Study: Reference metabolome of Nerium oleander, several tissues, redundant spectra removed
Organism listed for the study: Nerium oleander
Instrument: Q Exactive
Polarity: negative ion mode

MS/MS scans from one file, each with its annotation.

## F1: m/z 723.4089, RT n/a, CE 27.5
+++ (>30%):
152.9957 [C3H6O5P-]	209.1182 [C12H17O3-]	487.1950 [C19H36O12P-]	723.4088 [precursor]
++ (10-30%):
78.9588 [O3P-]	227.1285 [C12H19O4-]
+ (<10%):
80.0268	83.0502 [C5H7O-]	84.0215	96.9696	163.1129 [C11H15O-]	165.1285 [C11H17O-]	171.0058 [C3H8O6P-]	191.1073	207.1019	227.0313	245.0419	253.2166 [C16H29O2-]	277.2160 [C18H29O2-]	455.1672 [C18H32O11P-]	487.1242	691.3843
Call: C35H64O13P-; most likely C35H65O13P as [M-H]-. No structure assigned. Estimated probability 0.97.

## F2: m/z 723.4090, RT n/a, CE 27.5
+++ (>30%):
152.9957 [C3H6O5P-]	209.1183 [C12H17O3-]	487.1950 [C19H36O12P-]	723.4086 [precursor]
++ (10-30%):
78.9590 [O3P-]	253.2168 [C16H29O2-]
+ (<10%):
80.0270	83.0502 [C5H7O-]	96.9696	163.1127 [C11H15O-]	165.1278	171.0059 [C3H8O6P-]	191.1076	227.0329	227.1289 [C12H19O4-]	245.0429	363.1218	437.1566	455.1704	691.3773
Call: C35H64O13P-; most likely C35H65O13P as [M-H]-. No structure assigned. Estimated probability 0.97.

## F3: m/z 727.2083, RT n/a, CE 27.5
+++ (>30%):
191.0561 [C7H11O6-]	371.0982 [C16H19O10-]
++ (10-30%):
93.0344 [C6H5O-]	135.0451 [C8H7O2-]	173.0453 [C7H9O5-]
+ (<10%):
59.0138	60.9932	67.0188	71.0138	85.0294 [C4H5O2-]	87.0086	96.9602	111.0452	121.0293	127.0402	137.0244	153.0559	155.0351	161.0241	179.0348	192.0594	341.0871	353.0890	355.1042
Call: Ion C32H39O19-; neutral C32H40O19, RDBE 13; structure open.

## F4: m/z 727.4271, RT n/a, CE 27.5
+++ (>30%):
59.0138 [C2H3O2-]	441.3377 [C29H45O3-]	443.3532 [C29H47O3-]	505.3537 [C30H49O6-]
++ (10-30%):
61.9882	71.0137 [C3H3O2-]	89.0242 [C3H5O3-]	191.0559 [C7H11O6-]	475.3426 [C29H47O5-]	487.3447
+ (<10%):
58.0059	60.9930 [CHO3-]	71.0502 [C4H7O-]	85.0295 [C4H5O2-]	101.0242 [C4H5O3-]	113.0244 [C5H5O3-]	119.0347 [C4H7O4-]	179.0562 [C6H11O6-]	209.1181 [C12H17O3-]	227.1292	395.2970	411.3264 [C28H43O2-]	423.3253	425.3467	457.3318 [C29H45O4-]	504.3399	531.3337	547.3636 [C32H51O7-]
Call: The ion is C38H63O13-. Estimated probability 0.98.

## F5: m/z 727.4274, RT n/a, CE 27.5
+++ (>30%):
59.0138 [C2H3O2-]	425.3426 [C29H45O2-]	443.3528 [C29H47O3-]	487.3426 [C30H47O5-]	505.3529 [C30H49O6-]
++ (10-30%):
61.9883	71.0137 [C3H3O2-]	89.0241 [C3H5O3-]	191.0560 [C7H11O6-]	205.1596 [C14H21O-]	209.1179 [C12H17O3-]
+ (<10%):
60.9932	71.0502 [C4H7O-]	83.0505	85.0294 [C4H5O2-]	101.0243 [C4H5O3-]	113.0245 [C5H5O3-]	119.0350 [C4H7O4-]	179.0559 [C6H11O6-]	201.1132 [C10H17O4-]	227.1292	441.3380 [C29H45O3-]	461.3627 [C29H49O4-]	475.3425 [C29H47O5-]	488.3441	504.3424	506.3565	531.3309 [C31H47O7-]
Call: The ion is C38H63O13-. Estimated probability 0.98.

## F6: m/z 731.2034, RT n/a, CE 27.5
+++ (>30%):
191.0560 [C7H11O6-]	371.0981 [C16H19O10-]
++ (10-30%):
153.0192 [C7H5O4-]
+ (<10%):
67.0190	83.0136	85.0294 [C4H5O2-]	87.0086	93.0344 [C6H5O-]	109.0293	111.0449	125.0242 [C6H5O3-]	127.0400	135.0450 [C8H7O2-]	137.0244	151.0036	161.0241	173.0453 [C7H9O5-]	192.0592	353.0877	359.0616 [C14H15O11-]
Call: Tentative composition C31H39O20-. Estimated probability 0.51.

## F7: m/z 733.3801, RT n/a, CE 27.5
+++ (>30%):
61.9882	527.3378 [C32H47O6-]
++ (10-30%):
59.0138 [C2H3O2-]
+ (<10%):
71.0138	85.0294	89.0244	101.0241	113.0247	209.1183	509.3296	528.3403	541.3538	733.3868 [precursor]
Call: The ion is C39H57O13-. Likely class: Prenol lipids. Estimated probability 0.97.

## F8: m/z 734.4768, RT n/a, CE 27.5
+++ (>30%):
277.2168 [C18H29O2-]
++ (10-30%):
78.9588 [O3P-]	734.4817 [precursor]
+ (<10%):
64.0243	107.0516	438.1297	456.2596	474.2613	724.2581
Call: C41H69NO8P-; most likely C41H70NO8P as [M-H]-. No structure assigned. Estimated probability 0.98.

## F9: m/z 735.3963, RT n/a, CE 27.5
+++ (>30%):
529.3535 [C32H49O6-]
++ (10-30%):
59.0138 [C2H3O2-]
+ (<10%):
61.9883	71.0138 [C3H3O2-]	85.0297 [C4H5O2-]	101.0244 [C4H5O3-]	113.0245 [C5H5O3-]	119.0348 [C4H7O4-]	469.3325	487.3430	530.3572
Call: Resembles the [M-H]- spectrum of Hexopyranose, 1-O-[3-[(6-deoxyhexopyranosyl)oxy]-27-hydroxy-27,28-dioxours-12-en-28-yl]- (CC1CCC2(C(=O)OC3OC(CO)C(O)C(O)C3O)CCC3(C(=O)O)C(=CCC4C5(C)CCC(OC6OC(C)C(O)C(O)C6O)C(C)(C)C5CCC43C)C2C1C, m/z 793.4380); the precursor differs by -C3H6O. Ion C39H59O13-, neutral C39H60O13. The formula is firmer than the structure.

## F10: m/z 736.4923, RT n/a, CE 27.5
+++ (>30%):
277.2171 [C18H29O2-]	279.2327 [C18H31O2-]	736.4924 [precursor]
++ (10-30%):
78.9589 [O3P-]	152.9958 [C3H6O5P-]
+ (<10%):
92.1078	96.9695	171.0060	278.2201	280.2361	447.6743	476.2767	634.8361
Call: C41H71NO8P-; most likely C41H72NO8P as [M-H]-. No structure assigned. Estimated probability 0.99.
Chance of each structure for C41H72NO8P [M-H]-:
- CCC=CCC=CCC=CCCCCCCCC(=O)OCC(O)COP(=O)(O)OCCNC(=O)CCCCCCCC=CCC=CCCCCC, p=29%
- other, p=71%

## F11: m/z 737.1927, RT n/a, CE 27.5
+++ (>30%):
191.0561 [C7H11O6-]
++ (10-30%):
85.0294 [C4H5O2-]	339.0874 [C19H15O6-]
+ (<10%):
59.0137	71.0138	87.0086	93.0344 [C6H5O-]	109.0295	111.0450	127.0402	171.0301	173.0456	192.0598	237.0551	253.0506	263.0359	265.0506	281.0455	309.0401	313.1081	324.0639	337.0936	357.0980	531.1512 [C26H27O12-]	573.1617	575.1424
Call: C33H37O19-; most likely C33H38O19 as [M-H]-. No structure assigned. Estimated probability 0.86.

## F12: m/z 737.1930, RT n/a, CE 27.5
+++ (>30%):
191.0561 [C7H11O6-]	229.0140	321.0402	339.0508 [C18H11O7-]	513.1039 [C25H21O12-]
++ (10-30%):
85.0294 [C4H5O2-]	93.0344 [C6H5O-]	109.0295 [C6H5O2-]	219.0300 [C11H7O5-]	265.0505 [C16H9O4-]	277.0499 [C17H9O4-]	293.0454 [C17H9O5-]	295.0607 [C17H11O5-]	705.1705	737.1953 [precursor]
+ (<10%):
87.0087 [C3H3O3-]	111.0451 [C6H7O2-]	127.0400 [C6H7O3-]	147.0452 [C9H7O2-]	157.0295	159.0450 [C10H7O2-]	173.0454 [C7H9O5-]	175.0396 [C10H7O3-]	201.0195	249.0559 [C16H9O3-]	267.0651 [C16H11O4-]	292.0378	545.1283 [C26H25O13-]
Call: C33H37O19-; most likely C33H38O19 as [M-H]-. No structure assigned. Estimated probability 0.76.

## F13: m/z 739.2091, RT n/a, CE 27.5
+++ (>30%):
191.0560	227.0350 [C13H7O4-]	255.0298	284.0326 [C15H8O6-•]	739.2046 [precursor]
++ (10-30%):
177.0194	202.9984	285.0400 [C15H9O6-]
+ (<10%):
59.0138	85.0296	87.0087	93.0344	96.9599	109.0297	123.0452	125.0240	133.0292	135.0451	137.0243	151.0032	161.0242	189.0190	192.0595	217.0131	229.0501	256.0372	339.0492	353.0873
Call: Tentative: Clitorin (C33H40O19, [M-H]-), CC1OC(OCC2OC(Oc3c(-c4ccc(O)cc4)oc4cc(O)cc(O)c4c3=O)C(OC3OC(C)C(O)C(O)C3O)C(O)C2O)C(O)C(O)C1O, or a close isomer.

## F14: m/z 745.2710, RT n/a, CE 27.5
+++ (>30%):
59.0138 [C2H3O2-]	71.0137 [C3H3O2-]	89.0244 [C3H5O3-]
++ (10-30%):
85.0294 [C4H5O2-]	101.0243 [C4H5O3-]	113.0245 [C5H5O3-]	119.0349 [C4H7O4-]	150.0323 [C8H6O3-•]	179.0563 [C6H11O6-]	535.1966 [C30H31O9-]
+ (<10%):
57.0344	58.0060	72.9929 [C2HO3-]	87.0087	95.0137 [C5H3O2-]	121.0293	122.0371	135.0451 [C8H7O2-]	143.0345	149.0240 [C8H5O3-]	151.0400 [C8H7O3-]	161.0451	165.0557 [C9H9O3-]	166.0265	181.0505	191.0553 [C7H11O6-]	195.0666 [C10H11O4-]	387.1420
Call: C37H45O16-; most likely C37H46O16 as [M-H]-. No structure assigned. Estimated probability 0.97.

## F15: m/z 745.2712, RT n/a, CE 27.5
+++ (>30%):
59.0138 [C2H3O2-]	71.0138 [C3H3O2-]	89.0244 [C3H5O3-]
++ (10-30%):
85.0295 [C4H5O2-]	101.0243 [C4H5O3-]	113.0244 [C5H5O3-]	119.0348 [C4H7O4-]	179.0561 [C6H11O6-]
+ (<10%):
58.0059	61.9884	72.9929 [C2HO3-]	83.0139	87.0089	93.0344	95.0138 [C5H3O2-]	96.9601	121.0294	131.0347	135.0449	143.0349	149.0243	149.0452	150.0322	151.0398	161.0454	165.0555	191.0557	535.1974 [C30H31O9-]
Call: C37H45O16-; most likely C37H46O16 as [M-H]-. No structure assigned. Estimated probability 0.97.

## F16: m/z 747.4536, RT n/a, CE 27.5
+++ (>30%):
255.2330 [C16H31O2-]	715.4292 [C37H63O13- (CH4O lost)]	747.4537 [precursor]
++ (10-30%):
59.0138 [C2H3O2-]	75.0087 [C2H3O3-]	85.0297 [C4H5O2-]	209.1184 [C12H17O3-]
+ (<10%):
57.0344	70.9899	71.0140 [C3H3O2-]	72.9932 [C2HO3-]	78.9594	83.0502 [C5H7O-]	87.0091 [C3H3O3-]	92.1076	99.0090 [C4H3O3-]	101.0254	113.0245 [C5H5O3-]	141.8886	641.9301
Call: C38H67O14-; most likely C38H68O14 as [M-H]-. No structure assigned. Estimated probability 0.92.

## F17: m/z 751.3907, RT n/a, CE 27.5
+++ (>30%):
59.0138 [C2H3O2-]	71.0137 [C3H3O2-]	89.0243 [C3H5O3-]	191.0560	545.3486 [C32H49O7-]
++ (10-30%):
85.0294 [C4H5O2-]	101.0243 [C4H5O3-]	113.0244 [C5H5O3-]	119.0348 [C4H7O4-]	135.0451	165.0190	179.0559	485.3274
+ (<10%):
71.0502	72.9930	83.0138 [C4H3O2-]	87.0085	93.0344	95.0137 [C5H3O2-]	111.0451	131.0347	137.0242	143.0346	161.0452	173.0453	179.0355	503.3382	559.2548
Call: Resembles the [M-H]- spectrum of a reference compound (CC1OC(OC2CCC3(C)C(CCC4(C)C3CC=C3C5CC(C)(C)CCC5(C(=O)OC5OC(CO)C(O)C(O)C5O)CCC34C(=O)O)C2(C)C)C(O)C(O)C1O, m/z 793.4380); the precursor differs by -C3H6. Formula C39H60O14, [M-H]-. The formula is firmer than the structure.

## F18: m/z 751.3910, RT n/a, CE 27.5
+++ (>30%):
59.0138 [C2H3O2-]	545.3485 [C32H49O7-]
++ (10-30%):
191.0561 [C7H11O6-]	209.1183 [C12H17O3-]	441.3373 [C29H45O3-]	485.3275 [C30H45O5-]
+ (<10%):
71.0137	85.0296	89.0245	93.0345	101.0244	113.0243	119.0349	135.0448	201.1133 [C10H17O4-]	227.1287	253.0931	409.3083	421.3104	425.3067	499.3444	503.3407	546.3535	587.3560
Call: C39H59O14-; most likely C39H60O14 as [M-H]-. No structure assigned. Estimated probability 0.81.

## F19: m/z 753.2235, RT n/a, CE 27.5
+++ (>30%):
191.0560 [C7H11O6-]
++ (10-30%):
85.0295 [C4H5O2-]	93.0345 [C6H5O-]	219.0298 [C11H7O5-]	279.0659 [C17H11O4-]	305.0454	721.1983 [C33H37O18- (CH4O lost)]
+ (<10%):
59.0137 [C2H3O2-]	87.0088 [C3H3O3-]	109.0296	111.0451	127.0400	145.0293	146.0369	147.0450 [C9H7O2-]	173.0453 [C7H9O5-]	173.0605 [C11H9O2-]	175.0399 [C10H7O3-]	201.0192	218.0222	249.0555 [C16H9O3-]	251.0711 [C16H11O3-]	277.0505 [C17H9O4-]	323.0563 [C18H11O6-]	337.0713 [C19H13O6-]	346.0936	529.1348 [C26H25O12-]	753.2257 [precursor]
Call: Tentative composition C34H41O19-. Estimated probability 0.87.

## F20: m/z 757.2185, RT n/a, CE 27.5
+++ (>30%):
191.0559 [C7H11O6-]	401.1087 [C17H21O11-]
++ (10-30%):
87.0086 [C3H3O3-]	93.0343 [C6H5O-]	152.0110 [C7H4O4-•]	173.0450 [C7H9O5-]	179.0708 [C10H11O3-]	265.0711 [C13H13O6-]	277.0712 [C14H13O6-]	295.0817 [C14H15O7-]	355.1020 [C16H19O9-]	447.1122
+ (<10%):
85.0297 [C4H5O2-]	108.0218	109.0296	111.0454 [C6H7O2-]	121.0294 [C7H5O2-]	133.0293 [C8H5O2-]	163.0399 [C9H7O3-]	164.0479	176.0477	178.0634	181.0507 [C9H9O4-]	194.0587	205.0505 [C11H9O4-]	206.0580	209.0820 [C11H13O4-]	221.0820
Call: Tentative composition C33H41O20-. Estimated probability 0.87.

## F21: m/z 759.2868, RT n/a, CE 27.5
+++ (>30%):
136.0164 [C7H4O3-•]	151.0399 [C8H7O3-]	166.0269 [C8H6O4-•]	181.0505 [C9H9O4-]	357.1348 [C20H21O6-]	387.1450 [C21H23O7-]	597.2347 [C32H37O11-]
++ (10-30%):
137.0244 [C7H5O3-]	151.0036	357.0967 [C19H17O7-]	372.1209 [C20H20O7-•]
+ (<10%):
59.0139 [C2H3O2-]	109.0294	121.0293	123.0087	167.0345 [C8H7O4-]	175.0401	177.0191 [C9H5O4-]	189.0551 [C11H9O3-]	190.0632	191.0352	191.0557 [C7H11O6-]	205.0502 [C11H9O4-]	206.0582	221.0820 [C12H13O4-]	329.1041	342.1109 [C19H18O6-•]	567.2227 [C31H35O10-]
Call: C38H47O16-; most likely C38H48O16 as [M-H]-. No structure assigned. Estimated probability 0.94.

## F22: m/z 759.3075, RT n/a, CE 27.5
+++ (>30%):
191.0561 [C7H11O6-]
++ (10-30%):
353.0879 [C16H17O9-]
+ (<10%):
85.0294 [C4H5O2-]	87.0086	93.0344	127.0401	135.0452	161.0242	173.0453	192.0600
Call: Level 4: C35H52O18 | [M-H]-.
